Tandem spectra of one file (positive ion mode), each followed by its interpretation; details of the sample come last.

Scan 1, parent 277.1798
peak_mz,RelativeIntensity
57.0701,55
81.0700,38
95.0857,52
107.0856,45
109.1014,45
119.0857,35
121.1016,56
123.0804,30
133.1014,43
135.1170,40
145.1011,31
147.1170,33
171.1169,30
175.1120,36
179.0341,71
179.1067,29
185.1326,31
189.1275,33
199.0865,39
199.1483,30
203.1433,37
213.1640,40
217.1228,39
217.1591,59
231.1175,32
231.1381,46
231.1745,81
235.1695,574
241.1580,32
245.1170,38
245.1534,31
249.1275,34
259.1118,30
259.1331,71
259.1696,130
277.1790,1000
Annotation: The ion is C17H25O3+. It comes off at 17.5 min.
Peak assignments: 277.1790 C17H25O3+ (precursor); 259.1696 C17H23O2+ (H2O lost); 245.1534 C16H21O2+ (CH4O lost); 241.1580 C17H21O+ (2 H2O lost); 235.1695 C15H23O2+ (C2H2O lost); 231.1745 C16H23O+ (CH2O2 lost); 231.1381 C15H19O2+ (C2H6O lost); 217.1591 C15H21O+ (C2H4O2 lost); 217.1228 C14H17O2+ (C3H8O lost); 213.1640 C16H21+ (CH2O2 + H2O lost); 203.1433 C14H19O+ (C3H6O2 lost); 199.1483 C15H19+ (C2H6O3 lost); 189.1275 C13H17O+ (C4H8O2 lost); 185.1326 C14H17+ (C3H8O3 lost); 179.1067 C11H15O2+ (C6H10O lost); 175.1120 C12H15O+; 171.1169 C13H15+; 147.1170 C11H15+; 145.1011 C11H13+; 135.1170 C10H15+; 133.1014 C10H13+; 123.0804 C8H11O+; 121.1016 C9H13+; 119.0857 C9H11+; 109.1014 C8H13+; 107.0856 C8H11+; 95.0857 C7H11+; 81.0700 C6H9+; 57.0701 C4H9+

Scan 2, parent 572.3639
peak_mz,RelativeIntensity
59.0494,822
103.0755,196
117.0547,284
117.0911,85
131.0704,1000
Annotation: Ion C26H54NO12+, likely [M+NH4]+ of C26H50O12; structure open. It comes off at 17.4 min.
Peak assignments: 131.0704 C6H11O3+; 117.0911 C6H13O2+; 117.0547 C5H9O3+; 103.0755 C5H11O2+; 59.0494 C3H7O+

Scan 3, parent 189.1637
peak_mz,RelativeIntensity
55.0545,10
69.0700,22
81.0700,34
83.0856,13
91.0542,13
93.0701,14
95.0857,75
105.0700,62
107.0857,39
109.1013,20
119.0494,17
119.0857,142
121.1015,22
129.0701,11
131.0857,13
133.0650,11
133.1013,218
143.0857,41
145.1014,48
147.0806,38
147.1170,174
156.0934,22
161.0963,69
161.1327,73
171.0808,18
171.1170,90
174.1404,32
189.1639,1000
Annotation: The ion is C14H21+. It comes off at 17.3 min.
Peak assignments: 189.1639 C14H21+ (precursor); 174.1404 C13H18+•; 161.1327 C12H17+ (C2H4 lost); 147.1170 C11H15+ (C3H6 lost); 145.1014 C11H13+ (C3H8 lost); 133.1013 C10H13+ (C4H8 lost); 131.0857 C10H11+ (C4H10 lost); 121.1015 C9H13+ (C5H8 lost); 119.0857 C9H11+ (C5H10 lost); 109.1013 C8H13+ (C6H8 lost); 107.0857 C8H11+ (C6H10 lost); 105.0700 C8H9+ (C6H12 lost); 95.0857 C7H11+ (C7H10 lost); 93.0701 C7H9+ (C7H12 lost); 91.0542 C7H7+ (C7H14 lost); 83.0856 C6H11+; 81.0700 C6H9+; 69.0700 C5H9+; 55.0545 C4H7+

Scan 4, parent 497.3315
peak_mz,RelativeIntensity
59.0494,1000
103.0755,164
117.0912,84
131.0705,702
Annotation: The ion is C24H49O10+. It comes off at 17.4 min.
Peak assignments: 131.0705 C6H11O3+; 117.0912 C6H13O2+; 103.0755 C5H11O2+; 59.0494 C3H7O+

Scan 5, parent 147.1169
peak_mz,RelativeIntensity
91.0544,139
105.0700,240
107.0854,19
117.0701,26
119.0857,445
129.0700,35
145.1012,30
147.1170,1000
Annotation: The ion is C11H15+. It comes off at 17.2 min.
Peak assignments: 147.1170 C11H15+ (precursor); 119.0857 C9H11+ (C2H4 lost); 117.0701 C9H9+ (C2H6 lost); 107.0854 C8H11+ (C3H4 lost); 105.0700 C8H9+ (C3H6 lost); 91.0544 C7H7+ (C4H8 lost)

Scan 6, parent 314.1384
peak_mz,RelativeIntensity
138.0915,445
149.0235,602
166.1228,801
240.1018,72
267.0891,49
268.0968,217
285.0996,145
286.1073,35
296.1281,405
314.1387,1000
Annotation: C18H19NO4, seen as [M+H]+. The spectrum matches 2-[4-(Diethylamino)-2-hydroxybenzoyl]benzoic acid, CCN(CC)c1ccc(C(=O)c2ccccc2C(=O)O)c(O)c1 (MSI level 2). It comes off at 17.5 min.
Peak assignments: 314.1387 C18H20NO4+ (precursor); 296.1281 C18H18NO3+ (H2O lost); 286.1073 C16H16NO4+ (C2H4 lost); 285.0996 C16H15NO4+•; 268.0968 C16H14NO3+ (C2H6O lost); 240.1018 C15H14NO2+ (C3H6O2 lost); 166.1228 C10H16NO+ from *c1ccc(N(CC)CC)cc1O; 149.0235 C8H5O3+ from *C(=O)c1ccccc1C(=O)O; 138.0915 C8H12NO+

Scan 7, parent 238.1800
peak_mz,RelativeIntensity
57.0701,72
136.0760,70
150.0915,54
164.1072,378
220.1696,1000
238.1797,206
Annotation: Ion C14H24NO2+, likely [M+H]+ of C14H23NO2; structure open. It comes off at 17.5 min.
Peak assignments: 238.1797 C14H24NO2+ (precursor); 220.1696 C14H22NO+ (H2O lost); 164.1072 C10H14NO+ (C4H10O lost); 150.0915 C9H12NO+ (C5H12O lost); 136.0760 C8H10NO+; 57.0701 C4H9+

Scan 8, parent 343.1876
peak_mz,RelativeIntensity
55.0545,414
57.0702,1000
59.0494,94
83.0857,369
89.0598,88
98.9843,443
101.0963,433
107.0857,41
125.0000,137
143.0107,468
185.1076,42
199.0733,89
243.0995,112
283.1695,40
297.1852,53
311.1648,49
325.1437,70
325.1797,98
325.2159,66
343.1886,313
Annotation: Ion C14H32O7P+, likely [M+H]+ of C14H31O7P; structure open. It comes off at 17.2 min.
Candidates for C14H31O7P [M+H]+, with the chance of each: bis(2-butoxyethyl) 2-hydroxyethyl phosphate, CCCCOCCOP(=O)(OCCO)OCCOCCCC 0.30; CCCCOCCOCCOP(=O)(O)OCCOCCCC (in silico) 0.11; other 0.59
Peak assignments: 343.1886 C14H32O7P+ (precursor); 325.1797 C14H30O6P+ (H2O lost); 243.0995 C8H20O6P+; 199.0733 C6H16O5P+; 143.0107 C2H8O5P+; 125.0000 C2H6O4P+; 107.0857 C8H11+; 101.0963 C6H13O+; 98.9843 H4O4P+; 89.0598 C4H9O2+; 83.0857 C6H11+; 59.0494 C3H7O+; 57.0702 C4H9+; 55.0545 C4H7+

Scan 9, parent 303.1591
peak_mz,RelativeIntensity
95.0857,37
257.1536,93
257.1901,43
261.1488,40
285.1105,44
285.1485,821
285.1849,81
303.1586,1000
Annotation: The ion is C18H23O4+. It comes off at 17.4 min.
Peak assignments: 303.1586 C18H23O4+ (precursor); 285.1485 C18H21O3+ (H2O lost); 261.1488 C16H21O3+ (C2H2O lost); 257.1536 C17H21O2+ (CH2O2 lost); 95.0857 C7H11+

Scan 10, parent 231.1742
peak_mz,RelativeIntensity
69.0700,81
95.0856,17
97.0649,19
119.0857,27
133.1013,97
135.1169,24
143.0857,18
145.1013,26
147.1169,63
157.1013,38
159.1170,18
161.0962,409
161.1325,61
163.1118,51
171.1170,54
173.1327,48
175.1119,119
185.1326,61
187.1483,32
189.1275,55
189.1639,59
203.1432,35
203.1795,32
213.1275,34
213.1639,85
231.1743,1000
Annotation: The ion is C16H23O+. It comes off at 17.4 min.
Peak assignments: 231.1743 C16H23O+ (precursor); 213.1639 C16H21+ (H2O lost); 203.1795 C15H23+ (CO lost); 203.1432 C14H19O+ (C2H4 lost); 189.1639 C14H21+ (C2H2O lost); 189.1275 C13H17O+ (C3H6 lost); 187.1483 C14H19+ (C2H4O lost); 185.1326 C14H17+ (C2H6O lost); 175.1119 C12H15O+ (C4H8 lost); 173.1327 C13H17+ (C3H6O lost); 171.1170 C13H15+ (C3H8O lost); 163.1118 C11H15O+ (C5H8 lost); 161.1325 C12H17+ (C4H6O lost); 161.0962 C11H13O+ (C5H10 lost); 159.1170 C12H15+ (C4H8O lost); 157.1013 C12H13+ (C4H10O lost); 147.1169 C11H15+ (C5H8O lost); 145.1013 C11H13+ (C5H10O lost); 143.0857 C11H11+ (C5H12O lost); 135.1169 C10H15+ (C6H8O lost); 133.1013 C10H13+ (C6H10O lost); 119.0857 C9H11+; 97.0649 C6H9O+; 95.0856 C7H11+; 69.0700 C5H9+

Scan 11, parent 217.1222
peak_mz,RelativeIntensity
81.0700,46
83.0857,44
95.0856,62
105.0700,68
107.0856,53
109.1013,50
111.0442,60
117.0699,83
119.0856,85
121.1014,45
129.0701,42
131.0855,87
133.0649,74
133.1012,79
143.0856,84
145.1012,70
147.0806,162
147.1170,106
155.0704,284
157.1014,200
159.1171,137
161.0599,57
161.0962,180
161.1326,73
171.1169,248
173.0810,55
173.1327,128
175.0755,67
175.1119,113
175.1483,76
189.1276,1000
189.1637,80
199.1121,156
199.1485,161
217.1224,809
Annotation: The ion is C14H17O2+. It comes off at 17.5 min.
Peak assignments: 217.1224 C14H17O2+ (precursor); 199.1121 C14H15O+ (H2O lost); 189.1276 C13H17O+ (CO lost); 175.1119 C12H15O+ (C2H2O lost); 175.0755 C11H11O2+ (C3H6 lost); 173.1327 C13H17+ (CO2 lost); 171.1169 C13H15+ (CH2O2 lost); 161.1326 C12H17+ (C2O2 lost); 161.0962 C11H13O+ (C3H4O lost); 161.0599 C10H9O2+ (C4H8 lost); 159.1171 C12H15+ (C2H2O2 lost); 157.1014 C12H13+ (C2H4O2 lost); 147.1170 C11H15+ (C3H2O2 lost); 147.0806 C10H11O+ (C4H6O lost); 145.1012 C11H13+ (C3H4O2 lost); 143.0856 C11H11+ (C3H6O2 lost); 133.1012 C10H13+ (C4H4O2 lost); 133.0649 C9H9O+ (C5H8O lost); 131.0855 C10H11+ (C4H6O2 lost); 129.0701 C10H9+ (C4H8O2 lost); 121.1014 C9H13+ (C5H4O2 lost); 119.0856 C9H11+ (C5H6O2 lost); 117.0699 C9H9+; 111.0442 C6H7O2+; 109.1013 C8H13+; 107.0856 C8H11+; 105.0700 C8H9+; 95.0856 C7H11+; 83.0857 C6H11+; 81.0700 C6H9+

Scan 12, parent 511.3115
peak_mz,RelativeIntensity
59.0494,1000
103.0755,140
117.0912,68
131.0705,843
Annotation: The ion is C24H47O11+. It comes off at 17.2 min.
Peak assignments: 131.0705 C6H11O3+; 117.0912 C6H13O2+; 103.0755 C5H11O2+; 59.0494 C3H7O+

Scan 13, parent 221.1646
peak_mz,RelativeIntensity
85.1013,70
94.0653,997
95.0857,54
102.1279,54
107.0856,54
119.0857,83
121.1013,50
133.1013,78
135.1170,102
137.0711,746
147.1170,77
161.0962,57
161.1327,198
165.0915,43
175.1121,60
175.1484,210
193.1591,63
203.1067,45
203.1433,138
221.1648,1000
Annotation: Ion C13H21N2O+, likely [M+H]+ of C13H20N2O; structure open. It comes off at 17.3 min.
Peak assignments: 221.1648 C13H21N2O+ (precursor); 175.1121 C12H15O+ (CH6N2 lost); 161.1327 C12H17+ (CH4N2O lost); 161.0962 C11H13O+ (C2H8N2 lost); 147.1170 C11H15+ (C2H6N2O lost); 137.0711 C7H9N2O+ (C6H12 lost); 135.1170 C10H15+ (C3H6N2O lost); 133.1013 C10H13+ (C3H8N2O lost); 121.1013 C9H13+; 119.0857 C9H11+; 107.0856 C8H11+; 102.1279 C6H16N+; 95.0857 C7H11+; 94.0653 C6H8N+; 85.1013 C6H13+

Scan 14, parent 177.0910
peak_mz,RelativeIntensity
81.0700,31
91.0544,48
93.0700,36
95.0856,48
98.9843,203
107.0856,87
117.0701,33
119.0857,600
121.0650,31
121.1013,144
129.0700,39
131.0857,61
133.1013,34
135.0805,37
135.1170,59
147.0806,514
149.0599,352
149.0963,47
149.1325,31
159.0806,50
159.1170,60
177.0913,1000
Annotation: The ion is C11H13O2+. It comes off at 17.3 min.
Peak assignments: 177.0913 C11H13O2+ (precursor); 159.0806 C11H11O+ (H2O lost); 149.0963 C10H13O+ (CO lost); 149.0599 C9H9O2+ (C2H4 lost); 147.0806 C10H11O+ (CH2O lost); 135.0805 C9H11O+ (C2H2O lost); 133.1013 C10H13+ (CO2 lost); 131.0857 C10H11+ (CH2O2 lost); 129.0700 C10H9+ (CH4O2 lost); 121.1013 C9H13+ (C2O2 lost); 121.0650 C8H9O+ (C3H4O lost); 119.0857 C9H11+ (C2H2O2 lost); 117.0701 C9H9+ (C2H4O2 lost); 107.0856 C8H11+ (C3H2O2 lost); 95.0856 C7H11+ (C4H2O2 lost); 93.0700 C7H9+ (C4H4O2 lost); 91.0544 C7H7+ (C4H6O2 lost); 81.0700 C6H9+ (C5H4O2 lost)

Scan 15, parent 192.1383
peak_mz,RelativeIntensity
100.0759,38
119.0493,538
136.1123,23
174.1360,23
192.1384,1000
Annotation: The ion is C12H18NO+. It comes off at 17.2 min.
Peak assignments: 192.1384 C12H18NO+ (precursor); 136.1123 C9H14N+ (C3H4O lost); 119.0493 C8H7O+ (C4H11N lost); 100.0759 C5H10NO+ (C7H8 lost)

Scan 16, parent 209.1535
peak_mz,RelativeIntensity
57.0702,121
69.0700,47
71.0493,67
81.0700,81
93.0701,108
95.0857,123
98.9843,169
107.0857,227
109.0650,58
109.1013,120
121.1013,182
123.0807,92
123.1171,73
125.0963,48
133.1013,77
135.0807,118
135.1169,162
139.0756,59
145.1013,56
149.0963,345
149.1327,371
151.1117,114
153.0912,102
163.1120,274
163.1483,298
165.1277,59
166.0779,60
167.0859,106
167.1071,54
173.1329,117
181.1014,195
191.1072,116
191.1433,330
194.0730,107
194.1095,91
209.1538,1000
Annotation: The ion is C13H21O2+. It comes off at 17.3 min.
Peak assignments: 209.1538 C13H21O2+ (precursor); 191.1433 C13H19O+ (H2O lost); 173.1329 C13H17+ (2 H2O lost); 167.1071 C10H15O2+ (C3H6 lost); 165.1277 C11H17O+ (C2H4O lost); 163.1483 C12H19+ (CH2O2 lost); 163.1120 C11H15O+ (C2H6O lost); 153.0912 C9H13O2+ (C4H8 lost); 151.1117 C10H15O+ (C3H6O lost); 149.1327 C11H17+ (C2H4O2 lost); 149.0963 C10H13O+ (C3H8O lost); 145.1013 C11H13+ (C2H8O2 lost); 139.0756 C8H11O2+ (C5H10 lost); 135.1169 C10H15+ (C3H6O2 lost); 135.0807 C9H11O+ (C4H10O lost); 133.1013 C10H13+ (C3H8O2 lost); 125.0963 C8H13O+ (C5H8O lost); 123.1171 C9H15+ (C4H6O2 lost); 123.0807 C8H11O+ (C5H10O lost); 121.1013 C9H13+ (C4H8O2 lost); 109.1013 C8H13+; 109.0650 C7H9O+; 107.0857 C8H11+; 95.0857 C7H11+; 93.0701 C7H9+; 81.0700 C6H9+; 71.0493 C4H7O+; 69.0700 C5H9+; 57.0702 C4H9+

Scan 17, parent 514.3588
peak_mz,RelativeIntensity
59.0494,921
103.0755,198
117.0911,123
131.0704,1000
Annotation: Ion C24H52NO10+, likely [M+NH4]+ of C24H48O10; structure open. It comes off at 17.5 min.
Candidates for C24H48O10 [M+NH4]+, with the chance of each: CC(O)COC(C)COC(C)COC(C)COC(C)COC(C)COC(C)COC(C)C(=O)O (in silico) 0.16; CC(O)COC(C)COC(C)COC(C)C(=O)OC(C)COC(C)COC(C)COC(C)CO 0.08; CC(O)COC(C)COC(C)COC(C)COC(C)COC(C)COC(C)COCCC(=O)O 0.04; other 0.72
Peak assignments: 131.0704 C6H11O3+; 117.0911 C6H13O2+; 103.0755 C5H11O2+; 59.0494 C3H7O+

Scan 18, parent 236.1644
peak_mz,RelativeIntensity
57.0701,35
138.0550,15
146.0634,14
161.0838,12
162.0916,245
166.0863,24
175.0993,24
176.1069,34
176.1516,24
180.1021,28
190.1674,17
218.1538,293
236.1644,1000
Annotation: Ion C14H22NO2+, likely [M+H]+ of C14H21NO2; structure open. It comes off at 17.3 min.
Peak assignments: 236.1644 C14H22NO2+ (precursor); 218.1538 C14H20NO+ (H2O lost); 180.1021 C10H14NO2+ (C4H8 lost); 176.1069 C11H14NO+ (C3H8O lost); 166.0863 C9H12NO2+ (C5H10 lost); 162.0916 C10H12NO+ (C4H10O lost); 138.0550 C7H8NO2+ (C7H14 lost); 57.0701 C4H9+

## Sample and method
Instrument: Q Exactive HF
This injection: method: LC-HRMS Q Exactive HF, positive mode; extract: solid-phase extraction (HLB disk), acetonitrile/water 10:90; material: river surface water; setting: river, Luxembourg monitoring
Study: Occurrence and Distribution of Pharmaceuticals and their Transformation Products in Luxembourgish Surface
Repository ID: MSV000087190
